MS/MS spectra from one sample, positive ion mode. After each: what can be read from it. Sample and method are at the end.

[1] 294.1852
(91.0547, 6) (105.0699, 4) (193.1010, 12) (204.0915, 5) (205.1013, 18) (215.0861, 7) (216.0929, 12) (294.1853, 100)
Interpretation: Composition C20H24NO+; not identified further. Likely class: Dibenzocycloheptenes. Estimated probability 1.00. Eluted at 7.5 min.
Peak formulas, by exact mass: 91.0547 = C7H7+; 105.0699 = C8H9+ (loss of C12H15NO); 193.1010 = C15H13+ (loss of C5H11NO); 205.1013 = C16H13+ (loss of C4H11NO); 294.1853 = precursor

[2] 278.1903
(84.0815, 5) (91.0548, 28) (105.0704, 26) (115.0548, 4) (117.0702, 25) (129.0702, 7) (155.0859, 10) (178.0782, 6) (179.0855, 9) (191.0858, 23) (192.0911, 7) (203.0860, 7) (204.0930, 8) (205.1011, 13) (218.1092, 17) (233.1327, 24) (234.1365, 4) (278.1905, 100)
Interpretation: Neutral formula C20H23N ([M+H]+); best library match Amitriptyline, SMILES CN(C)CCC=C1c2ccccc2CCc2ccccc21. (Benzenoids / Dibenzocycloheptenes). Eluted at 7.8 min.
Peak formulas, by exact mass: 84.0815 = C5H10N+ (loss of C15H14); 91.0548 = C7H7+ benzyl/tropylium; 105.0704 = C8H9+ (loss of C12H15N); 115.0548 = C9H7+ (loss of C11H17N); 117.0702 = C9H9+ (loss of C11H15N); 129.0702 = C10H9+ (loss of C10H15N); 155.0859 = C12H11+ (loss of C8H13N); 179.0855 = C14H11+ (loss of C6H13N); 191.0858 = C15H11+ (loss of C5H13N); 205.1011 = C16H13+ from *C=C1c2ccccc2CCc2ccccc21; 233.1327 = C18H17+ (loss of C2H7N); 278.1905 = precursor

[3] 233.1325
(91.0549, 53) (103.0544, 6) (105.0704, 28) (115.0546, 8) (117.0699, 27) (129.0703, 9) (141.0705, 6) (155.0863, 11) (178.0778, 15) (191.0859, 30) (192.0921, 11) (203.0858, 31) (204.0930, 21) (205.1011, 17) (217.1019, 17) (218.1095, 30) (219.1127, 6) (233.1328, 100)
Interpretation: Composition C18H17+; not identified further. Estimated probability 1.00. Co-elutes with scan 2, which gives this ion as a fragment: possibly formed in the source. Eluted at 7.8 min.
Peak formulas, by exact mass: 91.0549 = C7H7+ (loss of C11H10); 103.0544 = C8H7+ (loss of C10H10); 105.0704 = C8H9+ (loss of C10H8); 115.0546 = C9H7+ (loss of C9H10); 117.0699 = C9H9+ (loss of C9H8); 129.0703 = C10H9+ (loss of C8H8); 141.0705 = C11H9+ (loss of C7H8); 155.0863 = C12H11+ (loss of C6H6); 191.0859 = C15H11+ (loss of C3H6); 203.0858 = C16H11+ (loss of C2H6); 205.1011 = C16H13+ (loss of C2H4); 217.1019 = C17H13+ (loss of CH4); 233.1328 = precursor

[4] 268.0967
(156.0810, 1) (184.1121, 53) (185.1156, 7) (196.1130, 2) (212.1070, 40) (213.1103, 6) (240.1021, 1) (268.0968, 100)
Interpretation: Composition C16H14NO3+; not identified further. Likely class: Coumarins and derivatives. Estimated probability 0.99. Eluted at 9.5 min.
Peak formulas, by exact mass: 184.1121 = C13H14N+ (loss of C3O3); 212.1070 = C14H14NO+ (loss of C2O2); 268.0968 = precursor

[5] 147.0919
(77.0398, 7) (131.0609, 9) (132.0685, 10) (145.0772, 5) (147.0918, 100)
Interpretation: C9H11N2+; most likely C9H10N2 as [M+H]+. No structure assigned. Estimated probability 0.98. Eluted at 18.8 min.
Ranked candidates for C9H10N2 [M+H]+: Dimethylbenzimidazole, Cc1cc2nc[nH]c2cc1C (0.07); 2,6-dimethyl-1H-benzimidazole, Cc1ccc2nc(C)[nH]c2c1 (0.07); not listed (0.86)
Peak formulas, by exact mass: 131.0609 = C8H7N2+ (loss of CH4); 147.0918 = precursor

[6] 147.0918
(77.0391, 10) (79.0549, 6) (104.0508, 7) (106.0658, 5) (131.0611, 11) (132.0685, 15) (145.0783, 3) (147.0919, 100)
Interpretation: Composition C9H11N2+; not identified further. Estimated probability 1.00. Eluted at 19.3 min.
Peak formulas, by exact mass: 77.0391 = C6H5+ (loss of C3H6N2); 79.0549 = C6H7+ (loss of C3H4N2); 106.0658 = C7H8N+ (loss of C2H3N); 131.0611 = C8H7N2+ (loss of CH4); 147.0919 = precursor

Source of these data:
Mass spectrometer: impact II
Preparation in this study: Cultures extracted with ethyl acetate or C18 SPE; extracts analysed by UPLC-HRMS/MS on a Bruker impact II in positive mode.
Method: positive mode, impact II
Run type: standard
Dataset: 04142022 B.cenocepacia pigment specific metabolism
